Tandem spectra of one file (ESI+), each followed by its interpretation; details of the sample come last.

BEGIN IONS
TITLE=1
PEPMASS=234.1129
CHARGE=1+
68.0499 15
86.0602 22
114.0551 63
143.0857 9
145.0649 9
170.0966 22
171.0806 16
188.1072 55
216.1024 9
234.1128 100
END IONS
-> Ion formula C13H16NO3+; adduct and structure open. Eluted at 0.8 min.
Assigned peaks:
  68.0499 C4H6N+
  86.0602 C4H8NO+
  114.0551 C5H8NO2+
  143.0857 C11H11+ (loss of C2H5NO3)
  145.0649 C10H9O+ (loss of C3H7NO2)
  170.0966 C12H12N+ (loss of CH2O2 + H2O)
  171.0806 C12H11O+ (loss of CH5NO2)
  188.1072 C12H14NO+ (loss of CH2O2)
  216.1024 C13H14NO2+ (loss of H2O)
  234.1128 C13H16NO3+ precursor

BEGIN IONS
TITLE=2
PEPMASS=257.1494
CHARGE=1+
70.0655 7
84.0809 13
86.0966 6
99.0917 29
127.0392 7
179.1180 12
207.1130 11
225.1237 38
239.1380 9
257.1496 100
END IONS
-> Ion formula C12H21N2O4+; adduct and structure open. Eluted at 0.9 min.
Assigned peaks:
  70.0655 C4H8N+
  84.0809 C5H10N+
  86.0966 C5H12N+
  99.0917 C5H11N2+
  127.0392 C6H7O3+
  179.1180 C10H15N2O+ (loss of C2H6O3)
  207.1130 C11H15N2O2+ (loss of CH6O2)
  225.1237 C11H17N2O3+ (loss of CH4O)
  257.1496 C12H21N2O4+ precursor

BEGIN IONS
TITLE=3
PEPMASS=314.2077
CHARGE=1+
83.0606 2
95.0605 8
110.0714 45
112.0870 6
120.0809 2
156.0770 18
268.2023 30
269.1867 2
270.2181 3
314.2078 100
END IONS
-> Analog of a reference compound (CCCCCCCCC(=O)NC(Cc1c[nH]cn1)C(=O)O); mass difference +18.0106, +H2O. That gives C15H28N3O4+. Most simply water added: a hydrated form, or a less dehydrated ion of the same compound, position undetermined. Eluted at 1.0 min.
Assigned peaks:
  83.0606 C4H7N2+
  95.0605 C5H7N2+
  110.0714 C5H8N3+
  112.0870 C5H10N3+
  120.0809 C8H10N+
  156.0770 C6H10N3O2+
  268.2023 C14H26N3O2+ (loss of CH2O2)
  269.1867 C14H25N2O3+ (loss of CH3NO)
  270.2181 C14H28N3O2+ (loss of CO2)
  314.2078 C15H28N3O4+ precursor

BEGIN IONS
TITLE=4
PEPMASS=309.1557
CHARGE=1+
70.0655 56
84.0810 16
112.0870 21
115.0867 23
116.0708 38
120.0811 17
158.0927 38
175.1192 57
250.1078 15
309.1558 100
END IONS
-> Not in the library, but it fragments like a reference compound (NC(=NCCCC(N)C(=O)O)NC(=O)Cc1ccccc1) offset by +15.9949 = +O. Ion C14H21N4O4+, neutral C14H20N4O4. Treat the relationship as a lead only. Eluted at 1.0 min.
Assigned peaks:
  70.0655 C4H8N+
  112.0870 C5H10N3+
  115.0867 C5H11N2O+
  116.0708 C5H10NO2+
  120.0811 C8H10N+
  158.0927 C6H12N3O2+
  175.1192 C6H15N4O2+
  250.1078 C13H16NO4+ (loss of CH5N3)
  309.1558 C14H21N4O4+ precursor

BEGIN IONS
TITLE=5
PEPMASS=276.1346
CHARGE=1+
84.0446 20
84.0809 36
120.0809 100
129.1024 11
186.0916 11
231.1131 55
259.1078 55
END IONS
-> Ion formula C14H18N3O3+; adduct and structure open. Eluted at 1.1 min.
Assigned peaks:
  84.0446 C4H6NO+
  84.0809 C5H10N+
  120.0809 C8H10N+
  129.1024 C6H13N2O+
  186.0916 C12H12NO+ (loss of C2H6N2O2)
  231.1131 C13H15N2O2+ (loss of CH3NO)
  259.1078 C14H15N2O3+ (loss of NH3)
Ranked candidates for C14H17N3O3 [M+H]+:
  0.30 Cyclo(S-Phe-S-Gln), NC(=O)CCC1NC(=O)C(Cc2ccccc2)NC1=O
  0.70 none of these

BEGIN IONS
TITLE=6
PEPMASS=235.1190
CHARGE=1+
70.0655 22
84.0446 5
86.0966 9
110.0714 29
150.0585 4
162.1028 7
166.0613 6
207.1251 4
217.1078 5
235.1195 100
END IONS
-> Ion formula C11H15N4O2+; adduct and structure open. Eluted at 0.7 min.
Assigned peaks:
  70.0655 C4H8N+
  84.0446 C4H6NO+
  86.0966 C5H12N+
  110.0714 C5H8N3+
  162.1028 C9H12N3+ (loss of C2H3NO2)
  166.0613 C7H8N3O2+ (loss of C4H7N)
  207.1251 C10H15N4O+ (loss of CO)
  217.1078 C11H13N4O+ (loss of H2O)
  235.1195 C11H15N4O2+ precursor

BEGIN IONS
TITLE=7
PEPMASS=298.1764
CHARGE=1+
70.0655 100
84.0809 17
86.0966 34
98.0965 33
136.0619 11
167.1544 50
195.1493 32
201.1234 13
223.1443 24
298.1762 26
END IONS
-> C14H24N3O4+; most likely C14H23N3O4 as [M+H]+. No structure assigned. Eluted at 1.3 min.
Assigned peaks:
  70.0655 C4H8N+
  84.0809 C5H10N+
  86.0966 C5H12N+
  98.0965 C6H12N+
  167.1544 C10H19N2+
  195.1493 C11H19N2O+
  201.1234 C9H17N2O3+ (loss of C5H7NO)
  223.1443 C12H19N2O2+ (loss of C2H5NO2)
  298.1762 C14H24N3O4+ precursor

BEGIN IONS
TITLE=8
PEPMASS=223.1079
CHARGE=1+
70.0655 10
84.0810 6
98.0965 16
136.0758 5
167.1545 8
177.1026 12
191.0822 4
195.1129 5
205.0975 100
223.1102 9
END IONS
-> C11H15N2O3+; most likely C11H14N2O3 as [M+H]+. No structure assigned. Eluted at 1.3 min.
Assigned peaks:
  70.0655 C4H8N+
  84.0810 C5H10N+
  98.0965 C6H12N+
  136.0758 C8H10NO+ (loss of C3H5NO2)
  177.1026 C10H13N2O+ (loss of CH2O2)
  191.0822 C10H11N2O2+ (loss of CH4O)
  195.1129 C10H15N2O2+ (loss of CO)
  205.0975 C11H13N2O2+ (loss of H2O)
  223.1102 C11H15N2O3+ precursor

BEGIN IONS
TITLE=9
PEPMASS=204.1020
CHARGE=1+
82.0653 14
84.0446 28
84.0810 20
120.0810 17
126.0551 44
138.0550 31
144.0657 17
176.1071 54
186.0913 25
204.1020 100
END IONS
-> Ion formula C12H14NO2+; adduct and structure open. Eluted at 0.8 min.
Assigned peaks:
  82.0653 C5H8N+
  84.0446 C4H6NO+
  84.0810 C5H10N+
  120.0810 C8H10N+ (loss of C4H4O2)
  126.0551 C6H8NO2+ (loss of C6H6)
  138.0550 C7H8NO2+ (loss of C5H6)
  176.1071 C11H14NO+ (loss of CO)
  186.0913 C12H12NO+ (loss of H2O)
  204.1020 C12H14NO2+ precursor

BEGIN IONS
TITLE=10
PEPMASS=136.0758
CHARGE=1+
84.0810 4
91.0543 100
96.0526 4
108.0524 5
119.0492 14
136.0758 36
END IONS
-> Ion formula C8H10NO+; adduct and structure open. Eluted at 1.5 min.
Assigned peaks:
  91.0543 C7H7+ (loss of CH3NO)
  119.0492 C8H7O+ (loss of NH3)
  136.0758 C8H10NO+ precursor

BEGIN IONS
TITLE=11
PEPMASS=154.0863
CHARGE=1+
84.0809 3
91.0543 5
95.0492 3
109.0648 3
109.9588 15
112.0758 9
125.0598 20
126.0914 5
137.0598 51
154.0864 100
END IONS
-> Ion formula C8H12NO2+; adduct and structure open. Eluted at 0.9 min.
Assigned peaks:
  84.0809 C5H10N+ (loss of C3H2O2)
  91.0543 C7H7+ (loss of CH5NO2)
  95.0492 C6H7O+ (loss of C2H5NO)
  109.0648 C7H9O+ (loss of CH3NO)
  112.0758 C6H10NO+ (loss of C2H2O)
  125.0598 C7H9O2+ (loss of CH3N)
  126.0914 C7H12NO+ (loss of CO)
  137.0598 C8H9O2+ (loss of NH3)
  154.0864 C8H12NO2+ precursor

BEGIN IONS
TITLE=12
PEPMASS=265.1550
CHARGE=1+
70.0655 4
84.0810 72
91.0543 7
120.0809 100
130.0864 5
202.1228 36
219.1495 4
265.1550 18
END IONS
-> C14H21N2O3+; most likely C14H20N2O3 as [M+H]+. No structure assigned. Likely class: Carboxylic acids and derivatives. Eluted at 1.3 min.
Assigned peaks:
  70.0655 C4H8N+
  84.0810 C5H10N+
  91.0543 C7H7+
  120.0809 C8H10N+
  130.0864 C6H12NO2+
  202.1228 C13H16NO+ (loss of CH5NO2)
  219.1495 C13H19N2O+ (loss of CH2O2)
  265.1550 C14H21N2O3+ precursor
Ranked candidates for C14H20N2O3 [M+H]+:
  0.21 2-amino-6-[(2-phenylacetyl)amino]hexanoic acid, NC(CCCCNC(=O)Cc1ccccc1)C(=O)O (in silico)
  0.79 none of these

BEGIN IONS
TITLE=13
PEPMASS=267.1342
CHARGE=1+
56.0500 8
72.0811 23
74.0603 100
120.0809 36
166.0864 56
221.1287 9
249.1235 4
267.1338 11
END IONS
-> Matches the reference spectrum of H-Thr-Phe-OH. Formula C13H18N2O4, ion [M+H]+, structure CC(O)C(N)C(=O)NC(Cc1ccccc1)C(=O)O. Eluted at 1.0 min.
Assigned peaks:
  56.0500 C3H6N+
  72.0811 C4H10N+
  74.0603 C3H8NO+
  120.0809 C8H10N+ phenylalanine immonium
  166.0864 C9H12NO2+ (*NC(Cc1ccccc1)C(=O)O)
  221.1287 C12H17N2O2+ (loss of CH2O2)
  249.1235 C13H17N2O3+ (loss of H2O)
  267.1338 C13H19N2O4+ precursor

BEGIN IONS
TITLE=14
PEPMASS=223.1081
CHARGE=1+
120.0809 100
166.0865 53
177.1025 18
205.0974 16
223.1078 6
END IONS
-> C11H14N2O3, seen as [M+H]+. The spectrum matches Glycyl-L-phenylalanine, NCC(=O)NC(Cc1ccccc1)C(=O)O (MSI level 2). Eluted at 0.8 min.
Assigned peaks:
  120.0809 C8H10N+ phenylalanine immonium
  166.0865 C9H12NO2+ (*NC(Cc1ccccc1)C(=O)O)
  177.1025 C10H13N2O+ (loss of CH2O2)
  205.0974 C11H13N2O2+ (loss of H2O)
  223.1078 C11H15N2O3+ precursor

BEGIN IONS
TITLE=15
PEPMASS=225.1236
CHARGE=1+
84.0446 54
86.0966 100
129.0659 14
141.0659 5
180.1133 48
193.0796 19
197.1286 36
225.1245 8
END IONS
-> Ion formula C11H17N2O3+; adduct and structure open. Eluted at 1.0 min.
Assigned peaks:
  84.0446 C4H6NO+
  86.0966 C5H12N+
  129.0659 C5H9N2O2+ (loss of C6H8O)
  141.0659 C6H9N2O2+ (loss of C5H8O)
  197.1286 C10H17N2O2+ (loss of CO)
  225.1245 C11H17N2O3+ precursor
Ranked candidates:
  0.14 Pyroglutamylleucine, CC(C)CC(NC(=O)C1CCC(=O)N1)C(=O)O as [M+H-H2O]+
  0.13 CC(C)CC1NC(=O)C(CCC(=O)O)NC1=O as [M+H-H2O]+
  0.03 CC(C)CC1NC(=O)C2CC(=O)CN2C1=O as [M+H]+ (in silico)
  0.70 none of these

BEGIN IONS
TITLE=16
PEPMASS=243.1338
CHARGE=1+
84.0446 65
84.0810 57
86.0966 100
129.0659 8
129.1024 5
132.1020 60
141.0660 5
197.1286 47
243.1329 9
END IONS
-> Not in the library, but it fragments like Pyroglutamylvaline (CC(C)C(NC(=O)C1CCC(=O)N1)C(=O)O) offset by +14.0157 = +CH2. Formula C11H18N2O4, [M+H]+. Likely change: one more CH2 (methylated form or homolog). The link is tentative. Eluted at 0.7 min.
Assigned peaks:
  84.0446 C4H6NO+
  84.0810 C5H10N+
  86.0966 C5H12N+
  129.0659 C5H9N2O2+
  132.1020 C6H14NO2+
  197.1286 C10H17N2O2+ (loss of CH2O2)
  243.1329 C11H19N2O4+ precursor

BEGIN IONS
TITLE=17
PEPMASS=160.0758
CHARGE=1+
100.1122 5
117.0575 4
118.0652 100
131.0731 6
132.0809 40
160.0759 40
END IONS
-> Putatively Indole-3-acetaldehyde (C10H9NO, [M+H]+): O=CCc1c[nH]c2ccccc12. Eluted at 1.6 min.
Assigned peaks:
  118.0652 C8H8N+ (loss of C2H2O)
  132.0809 C9H10N+ (loss of CO)
  160.0759 C10H10NO+ precursor

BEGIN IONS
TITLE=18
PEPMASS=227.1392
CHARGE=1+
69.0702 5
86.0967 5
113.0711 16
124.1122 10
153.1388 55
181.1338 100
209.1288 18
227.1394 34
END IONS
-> C11H19N2O3+; most likely C11H18N2O3 as [M+H]+. No structure assigned. Eluted at 1.6 min.
Assigned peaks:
  69.0702 C5H9+
  86.0967 C5H12N+
  113.0711 C5H9N2O+
  124.1122 C8H14N+
  153.1388 C9H17N2+ (loss of C2H2O3)
  181.1338 C10H17N2O+ (loss of CH2O2)
  209.1288 C11H17N2O2+ (loss of H2O)
  227.1394 C11H19N2O3+ precursor

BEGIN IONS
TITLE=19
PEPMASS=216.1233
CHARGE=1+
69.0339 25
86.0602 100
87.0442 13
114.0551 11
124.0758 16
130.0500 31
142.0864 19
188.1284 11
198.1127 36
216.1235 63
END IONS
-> Ion formula C10H18NO4+; adduct and structure open. Eluted at 1.1 min.
Assigned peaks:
  69.0339 C4H5O+
  86.0602 C4H8NO+
  87.0442 C4H7O2+
  114.0551 C5H8NO2+
  124.0758 C7H10NO+ (loss of C3H8O3)
  130.0500 C5H8NO3+ (loss of C5H10O)
  142.0864 C7H12NO2+ (loss of C3H6O2)
  188.1284 C9H18NO3+ (loss of CO)
  198.1127 C10H16NO3+ (loss of H2O)
  216.1235 C10H18NO4+ precursor
Ranked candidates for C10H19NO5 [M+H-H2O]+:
  0.30 Hopantenic acid, CC(C)(CO)C(O)C(=O)NCCCC(=O)O
  0.30 CC(CNC(=O)C(O)C(C)(C)CO)C(=O)O
  0.40 none of these

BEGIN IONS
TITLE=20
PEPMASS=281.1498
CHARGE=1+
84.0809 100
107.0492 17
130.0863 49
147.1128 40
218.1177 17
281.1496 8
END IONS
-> Level 3: related to the [M+H]+ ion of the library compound, NCCCCC(NC(=O)Cc1ccccc1)C(=O)O, with +O (+15.9949 Da). Formula C14H20N2O4, [M+H]+. Suggests an extra oxygen (hydroxylated or oxidized form). The scaffold is a hypothesis. Eluted at 0.9 min.
Assigned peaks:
  84.0809 C5H10N+
  107.0492 C7H7O+
  130.0863 C6H12NO2+
  147.1128 C6H15N2O2+
  218.1177 C13H16NO2+ (loss of CH5NO2)
  281.1496 C14H21N2O4+ precursor

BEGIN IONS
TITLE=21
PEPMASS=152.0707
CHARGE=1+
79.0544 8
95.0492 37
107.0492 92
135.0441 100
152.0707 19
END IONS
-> Ion formula C8H10NO2+; adduct and structure open. Eluted at 1.2 min.
Assigned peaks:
  79.0544 C6H7+ (loss of C2H3NO2)
  95.0492 C6H7O+ (loss of C2H3NO)
  107.0492 C7H7O+ (loss of CH3NO)
  135.0441 C8H7O2+ (loss of NH3)
  152.0707 C8H10NO2+ precursor

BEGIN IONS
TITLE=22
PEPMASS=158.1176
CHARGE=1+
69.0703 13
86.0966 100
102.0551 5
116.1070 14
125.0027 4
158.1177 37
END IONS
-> Ion formula C8H16NO2+; adduct and structure open. Eluted at 1.2 min.
Assigned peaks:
  69.0703 C5H9+ (loss of C3H7NO2)
  86.0966 C5H12N+ (loss of C3H4O2)
  102.0551 C4H8NO2+ (loss of C4H8)
  116.1070 C6H14NO+ (loss of C2H2O)
  158.1177 C8H16NO2+ precursor

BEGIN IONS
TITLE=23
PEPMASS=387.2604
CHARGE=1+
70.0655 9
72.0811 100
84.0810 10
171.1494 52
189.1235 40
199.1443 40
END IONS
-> C18H35N4O5+; most likely C18H34N4O5 as [M+H]+. No structure assigned. Eluted at 1.2 min.
Assigned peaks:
  70.0655 C4H8N+
  72.0811 C4H10N+
  84.0810 C5H10N+
  171.1494 C9H19N2O+
  189.1235 C8H17N2O3+
  199.1443 C10H19N2O2+
Ranked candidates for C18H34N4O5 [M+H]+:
  0.14 CC(NC(=O)C(NC(=O)C(NC(=O)C(N)C(C)C)C(C)C)C(C)C)C(=O)O (in silico)
  0.86 none of these

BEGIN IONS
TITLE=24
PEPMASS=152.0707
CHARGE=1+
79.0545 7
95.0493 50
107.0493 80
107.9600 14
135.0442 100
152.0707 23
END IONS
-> Ion formula C8H10NO2+; adduct and structure open. Eluted at 1.6 min.
Assigned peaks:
  79.0545 C6H7+ (loss of C2H3NO2)
  95.0493 C6H7O+ (loss of C2H3NO)
  107.0493 C7H7O+ (loss of CH3NO)
  135.0442 C8H7O2+ (loss of NH3)
  152.0707 C8H10NO2+ precursor

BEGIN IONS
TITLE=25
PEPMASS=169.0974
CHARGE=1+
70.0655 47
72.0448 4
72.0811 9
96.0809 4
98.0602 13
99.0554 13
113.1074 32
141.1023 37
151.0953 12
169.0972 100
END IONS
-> Ion formula C8H13N2O2+; adduct and structure open. Eluted at 1.0 min.
Assigned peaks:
  70.0655 C4H8N+ (loss of C4H5NO2)
  72.0448 C3H6NO+ (loss of C5H7NO)
  72.0811 C4H10N+ (loss of C4H3NO2)
  96.0809 C6H10N+ (loss of C2H3NO2)
  98.0602 C5H8NO+ (loss of C3H5NO)
  99.0554 C4H7N2O+ (loss of C4H6O)
  113.1074 C6H13N2+ (loss of C2O2)
  141.1023 C7H13N2O+ (loss of CO)
  169.0972 C8H13N2O2+ precursor
Ranked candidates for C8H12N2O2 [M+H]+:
  0.35 Cyclo-(dehydroAla-l-Val), C=C1NC(=O)C(C(C)C)NC1=O
  0.05 3-(2-methylpropylidene)piperazine-2,5-dione, CC(C)C=C1NC(=O)CNC1=O
  0.03 Cyclo(-Ala-Pro), CC1N=C(O)C2CCCN2C1=O
  0.57 none of these

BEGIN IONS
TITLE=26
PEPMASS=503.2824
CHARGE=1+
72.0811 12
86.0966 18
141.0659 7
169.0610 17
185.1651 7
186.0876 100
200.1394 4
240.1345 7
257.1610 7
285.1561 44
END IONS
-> C21H39N6O8+; most likely C21H38N6O8 as [M+H]+. No structure assigned. Likely class: Carboxylic acids and derivatives. Eluted at 1.1 min.
Assigned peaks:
  72.0811 C4H10N+
  86.0966 C5H12N+
  141.0659 C6H9N2O2+
  169.0610 C7H9N2O3+
  185.1651 C10H21N2O+
  186.0876 C7H12N3O3+
  200.1394 C9H18N3O2+
  240.1345 C11H18N3O3+
  257.1610 C11H21N4O3+
  285.1561 C12H21N4O4+

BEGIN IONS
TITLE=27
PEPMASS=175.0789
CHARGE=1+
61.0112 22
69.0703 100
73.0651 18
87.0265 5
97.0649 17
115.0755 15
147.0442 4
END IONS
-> Ion formula C8H15O2S+; adduct and structure open. Eluted at 1.6 min.
Assigned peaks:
  61.0112 C2H5S+
  69.0703 C5H9+
  73.0651 C4H9O+
  87.0265 C4H7S+ (loss of C4H8O2)
  97.0649 C6H9O+ (loss of C2H6OS)
  115.0755 C6H11O2+ (loss of C2H4S)

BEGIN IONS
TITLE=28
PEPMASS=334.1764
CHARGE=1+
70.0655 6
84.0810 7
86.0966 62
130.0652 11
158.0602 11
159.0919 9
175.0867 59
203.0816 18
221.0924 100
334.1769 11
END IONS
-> C17H24N3O4+; most likely C17H23N3O4 as [M+H]+. No structure assigned. Eluted at 0.9 min.
Assigned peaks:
  70.0655 C4H8N+
  84.0810 C5H10N+
  86.0966 C5H12N+
  130.0652 C9H8N+
  158.0602 C10H8NO+
  159.0919 C10H11N2+
  175.0867 C10H11N2O+
  203.0816 C11H11N2O2+
  221.0924 C11H13N2O3+
  334.1769 C17H24N3O4+ precursor
Ranked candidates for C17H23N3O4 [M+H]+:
  0.11 CC(C)CC(N)C(=O)NC(CC1C(=O)Nc2ccccc21)C(=O)O (in silico)
  0.89 none of these

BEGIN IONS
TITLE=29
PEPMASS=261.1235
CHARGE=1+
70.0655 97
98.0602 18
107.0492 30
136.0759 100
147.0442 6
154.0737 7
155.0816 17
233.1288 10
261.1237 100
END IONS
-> Putatively cyclo(tyrosyl-prolyl) (C14H16N2O3, [M+H]+): O=C1C(Cc2ccc(O)cc2)N=C(O)C2CCCN12. Eluted at 1.4 min.
Assigned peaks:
  70.0655 C4H8N+ pyrrolinium (proline/pyrrolidine immonium)
  98.0602 C5H8NO+
  107.0492 C7H7O+ hydroxybenzyl
  136.0759 C8H10NO+ tyrosine immonium
  147.0442 C9H7O2+
  155.0816 C7H11N2O2+ (*C1N=C(O)C2CCCN2C1=O)
  233.1288 C13H17N2O2+ (loss of CO)
  261.1237 C14H17N2O3+ precursor

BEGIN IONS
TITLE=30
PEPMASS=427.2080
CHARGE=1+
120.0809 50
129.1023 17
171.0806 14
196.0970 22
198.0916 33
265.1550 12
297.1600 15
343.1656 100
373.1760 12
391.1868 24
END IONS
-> C20H31N2O8+; most likely C20H30N2O8 as [M+H]+. No structure assigned. Eluted at 1.3 min.
Assigned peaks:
  120.0809 C8H10N+
  129.1023 C6H13N2O+
  171.0806 C12H11O+
  196.0970 C10H14NO3+
  198.0916 C13H12NO+
  265.1550 C14H21N2O3+
  297.1600 C18H21N2O2+
  343.1656 C19H23N2O4+ (loss of CH8O4)
  373.1760 C20H25N2O5+ (loss of 3 H2O)
  391.1868 C20H27N2O6+ (loss of 2 H2O)
Ranked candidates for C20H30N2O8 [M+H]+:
  0.13 CC(C)C(NC(=O)C(Cc1ccccc1)NCC(=O)C(O)C(O)C(O)CO)C(=O)O (in silico)
  0.87 none of these

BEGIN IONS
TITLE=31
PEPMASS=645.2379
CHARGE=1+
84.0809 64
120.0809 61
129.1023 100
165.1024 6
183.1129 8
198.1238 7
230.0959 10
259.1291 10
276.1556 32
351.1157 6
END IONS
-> C26H41N6O9S2+; most likely C26H40N6O9S2 as [M+H]+. No structure assigned. Eluted at 0.7 min.
Assigned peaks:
  84.0809 C5H10N+
  120.0809 C8H10N+
  129.1023 C6H13N2O+
  165.1024 C9H13N2O+
  183.1129 C9H15N2O2+
  198.1238 C9H16N3O2+
Ranked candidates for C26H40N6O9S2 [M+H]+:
  0.23 NCCCCC(NC(=O)C(CSSCC(N)C(=O)O)NC(=O)C(N)Cc1ccccc1)C(=O)NC(CCC(=O)O)C(=O)O (in silico)
  0.77 none of these

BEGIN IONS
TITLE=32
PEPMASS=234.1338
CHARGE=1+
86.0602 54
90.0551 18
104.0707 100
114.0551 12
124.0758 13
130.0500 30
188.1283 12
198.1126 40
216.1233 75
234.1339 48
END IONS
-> Tentative: Hopantenic acid (C10H19NO5, [M+H]+), C(CCNC(=O)C(O)C(C)(C)CO)C(=O)O, or a close isomer. Eluted at 1.0 min.
Assigned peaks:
  86.0602 C4H8NO+
  104.0707 C4H10NO2+
  130.0500 C5H8NO3+
  198.1126 C10H16NO3+ (loss of 2 H2O)
  216.1233 C10H18NO4+ (loss of H2O)
  234.1339 C10H20NO5+ precursor

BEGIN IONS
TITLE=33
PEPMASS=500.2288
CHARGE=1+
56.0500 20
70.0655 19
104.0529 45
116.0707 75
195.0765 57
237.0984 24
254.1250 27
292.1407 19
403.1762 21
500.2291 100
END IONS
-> C20H34N7O6S+; most likely C20H33N7O6S as [M+H]+. No structure assigned. Eluted at 1.3 min.
Assigned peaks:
  56.0500 C3H6N+
  70.0655 C4H8N+
  104.0529 C4H10NS+
  116.0707 C5H10NO2+
  195.0765 C9H11N2O3+
  237.0984 C10H13N4O3+
  254.1250 C10H16N5O3+
  292.1407 C13H18N5O3+
  403.1762 C15H27N6O5S+ (loss of C5H7NO)
  500.2291 C20H34N7O6S+ precursor

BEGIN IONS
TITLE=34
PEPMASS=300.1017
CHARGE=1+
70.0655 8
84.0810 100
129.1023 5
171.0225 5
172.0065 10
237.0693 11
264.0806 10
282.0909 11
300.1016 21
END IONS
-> C12H18N3O4S+; most likely C12H17N3O4S as [M+H]+. No structure assigned. Eluted at 0.8 min.
Assigned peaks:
  70.0655 C4H8N+
  84.0810 C5H10N+
  129.1023 C6H13N2O+
  171.0225 C6H7N2O2S+
  172.0065 C6H6NO3S+
  237.0693 C11H13N2O2S+ (loss of CH5NO2)
  264.0806 C12H14N3O2S+ (loss of 2 H2O)
  282.0909 C12H16N3O3S+ (loss of H2O)
  300.1016 C12H18N3O4S+ precursor
Ranked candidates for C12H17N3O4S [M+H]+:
  0.14 CC(=O)c1nc(C(=O)NC(CCCCN)C(=O)O)cs1 (in silico)
  0.86 none of these

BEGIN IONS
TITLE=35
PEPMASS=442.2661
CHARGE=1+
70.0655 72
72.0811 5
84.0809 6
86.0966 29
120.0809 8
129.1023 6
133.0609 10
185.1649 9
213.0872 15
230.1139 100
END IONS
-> C20H36N5O6+; most likely C20H35N5O6 as [M+H]+. No structure assigned. Eluted at 0.7 min.
Assigned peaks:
  70.0655 C4H8N+
  72.0811 C4H10N+
  84.0809 C5H10N+
  86.0966 C5H12N+
  120.0809 C8H10N+
  129.1023 C6H13N2O+
  133.0609 C4H9N2O3+
  185.1649 C10H21N2O+
  213.0872 C9H13N2O4+
  230.1139 C9H16N3O4+
Ranked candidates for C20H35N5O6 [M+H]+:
  0.07 CC(C)CC(N)C(=O)NC(C(=O)N1CCCC1C(=O)NC(CC(N)=O)C(=O)O)C(C)C (in silico)
  0.04 CCC(C)C(N)C(=O)NC(C(=O)N1CCCC1C(=O)NC(CC(N)=O)C(=O)O)C(C)C (in silico)
  0.89 none of these

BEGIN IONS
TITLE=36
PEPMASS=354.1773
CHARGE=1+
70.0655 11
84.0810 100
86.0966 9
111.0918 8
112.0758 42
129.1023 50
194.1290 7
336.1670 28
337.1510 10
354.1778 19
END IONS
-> Ion formula C15H24N5O5+; adduct and structure open. Eluted at 0.6 min.
Assigned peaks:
  70.0655 C4H8N+
  84.0810 C5H10N+
  86.0966 C5H12N+
  111.0918 C6H11N2+
  112.0758 C6H10NO+
  129.1023 C6H13N2O+
  194.1290 C10H16N3O+
  336.1670 C15H22N5O4+ (loss of H2O)
  337.1510 C15H21N4O5+ (loss of NH3)
  354.1778 C15H24N5O5+ precursor

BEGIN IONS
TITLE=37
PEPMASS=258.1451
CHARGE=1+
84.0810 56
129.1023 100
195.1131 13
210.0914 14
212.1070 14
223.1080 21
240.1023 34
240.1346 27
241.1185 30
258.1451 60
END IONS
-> Ion formula C11H20N3O4+; adduct and structure open. Eluted at 1.4 min.
Assigned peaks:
  84.0810 C5H10N+
  129.1023 C6H13N2O+
  195.1131 C10H15N2O2+ (loss of CH5NO2)
  223.1080 C11H15N2O3+ (loss of H2O + NH3)
  240.1346 C11H18N3O3+ (loss of H2O)
  241.1185 C11H17N2O4+ (loss of NH3)
  258.1451 C11H20N3O4+ precursor

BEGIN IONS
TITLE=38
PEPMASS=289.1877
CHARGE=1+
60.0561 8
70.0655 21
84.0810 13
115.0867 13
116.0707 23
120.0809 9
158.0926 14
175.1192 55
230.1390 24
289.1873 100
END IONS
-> C12H25N4O4+; most likely C12H24N4O4 as [M+H]+. No structure assigned. Likely class: Carboxylic acids and derivatives. Eluted at 0.8 min.
Assigned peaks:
  70.0655 C4H8N+
  84.0810 C5H10N+
  115.0867 C5H11N2O+
  116.0707 C5H10NO2+
  120.0809 C8H10N+
  158.0926 C6H12N3O2+
  175.1192 C6H15N4O2+
  230.1390 C11H20NO4+ (loss of CH5N3)
  289.1873 C12H25N4O4+ precursor

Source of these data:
Source given for the study: Bacteria
Instrument: Q Exactive
Study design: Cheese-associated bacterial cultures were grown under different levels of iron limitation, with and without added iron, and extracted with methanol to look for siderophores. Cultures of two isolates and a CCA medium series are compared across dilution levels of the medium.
Run details: strain: JB182; treatment: iron added
Dataset: Cheese culture extracts 20190516
MassIVE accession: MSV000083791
